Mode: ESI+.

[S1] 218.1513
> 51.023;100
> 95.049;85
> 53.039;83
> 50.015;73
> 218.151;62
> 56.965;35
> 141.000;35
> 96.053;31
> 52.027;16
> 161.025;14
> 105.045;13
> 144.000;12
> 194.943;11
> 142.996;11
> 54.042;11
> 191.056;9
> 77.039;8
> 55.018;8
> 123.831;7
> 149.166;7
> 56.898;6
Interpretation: Ion formula C12H21NNaO+; adduct and structure open. Another ion of the same compound would help confirm this. Confidence 0.94. RT 4.5 min.
Peak assignments: 218.151 = precursor; 95.049 = C6H7O+; 77.039 = C6H5+; 55.018 = C3H3O+; 53.039 = C4H5+; 51.023 = C4H3+; 50.015 = C4H2+•

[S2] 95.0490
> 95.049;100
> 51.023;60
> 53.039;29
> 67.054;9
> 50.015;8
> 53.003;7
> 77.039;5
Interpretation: Ion formula C6H7O+; adduct and structure open. Class: Phenols. Confidence 1.00. RT 4.9 min.
Peak assignments: 95.049 = precursor; 77.039 = C6H5+ (loss of H2O); 67.054 = C5H7+ (loss of CO); 53.039 = C4H5+ (loss of C2H2O); 53.003 = C3HO+ (loss of C3H6); 51.023 = C4H3+ (loss of C2H4O); 50.015 = C4H2+•

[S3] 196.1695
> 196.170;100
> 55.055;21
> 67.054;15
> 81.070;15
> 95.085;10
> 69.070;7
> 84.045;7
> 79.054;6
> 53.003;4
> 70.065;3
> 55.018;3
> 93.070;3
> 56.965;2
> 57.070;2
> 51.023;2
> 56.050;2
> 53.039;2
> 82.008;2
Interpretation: C12H22NO+; most likely C12H21NO as [M+H]+. No structure assigned. Confidence 0.74. RT 4.7 min.
Possible structures for C12H21NO [M+H]+ (probability): 0.16 5-[(E)-oct-1-enyl]pyrrolidin-2-one, CCCCCCC=CC1CCC(=O)N1; 0.84 not listed
Peak assignments: 196.170 = precursor; 95.085 = C7H11+; 93.070 = C7H9+; 84.045 = C4H6NO+; 81.070 = C6H9+; 79.054 = C6H7+; 70.065 = C4H8N+; 69.070 = C5H9+; 67.054 = C5H7+; 57.070 = C4H9+; 56.050 = C3H6N+; 55.055 = C4H7+; 55.018 = C3H3O+; 53.039 = C4H5+; 53.003 = C3HO+; 51.023 = C4H3+

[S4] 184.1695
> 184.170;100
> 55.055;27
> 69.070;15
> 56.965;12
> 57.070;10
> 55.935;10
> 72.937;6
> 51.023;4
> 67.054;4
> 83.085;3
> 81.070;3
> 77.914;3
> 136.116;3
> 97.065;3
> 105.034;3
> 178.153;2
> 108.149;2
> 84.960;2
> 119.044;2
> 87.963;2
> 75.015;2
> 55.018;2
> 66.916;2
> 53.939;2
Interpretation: Ion formula C11H22NO+; adduct and structure open. Confidence 1.00. RT 4.5 min.
Peak assignments: 184.170 = precursor; 97.065 = C6H9O+ (loss of C5H13N); 83.085 = C6H11+; 81.070 = C6H9+; 69.070 = C5H9+; 67.054 = C5H7+; 57.070 = C4H9+; 55.055 = C4H7+; 55.018 = C3H3O+; 51.023 = C4H3+

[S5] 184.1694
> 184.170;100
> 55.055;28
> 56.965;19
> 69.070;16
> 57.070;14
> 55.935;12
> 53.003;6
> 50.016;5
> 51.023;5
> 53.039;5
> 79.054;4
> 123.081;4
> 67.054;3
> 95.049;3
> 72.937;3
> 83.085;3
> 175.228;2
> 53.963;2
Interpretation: Ion formula C11H22NO+; adduct and structure open. Confidence 0.98. RT 4.9 min.
Peak assignments: 184.170 = precursor; 95.049 = C6H7O+ (loss of C5H15N); 83.085 = C6H11+; 79.054 = C6H7+; 69.070 = C5H9+; 67.054 = C5H7+; 57.070 = C4H9+; 55.055 = C4H7+; 53.039 = C4H5+; 53.003 = C3HO+; 51.023 = C4H3+; 50.016 = C4H2+•

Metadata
Source: Homo sapiens
Instrument: Q Exactive
Sample: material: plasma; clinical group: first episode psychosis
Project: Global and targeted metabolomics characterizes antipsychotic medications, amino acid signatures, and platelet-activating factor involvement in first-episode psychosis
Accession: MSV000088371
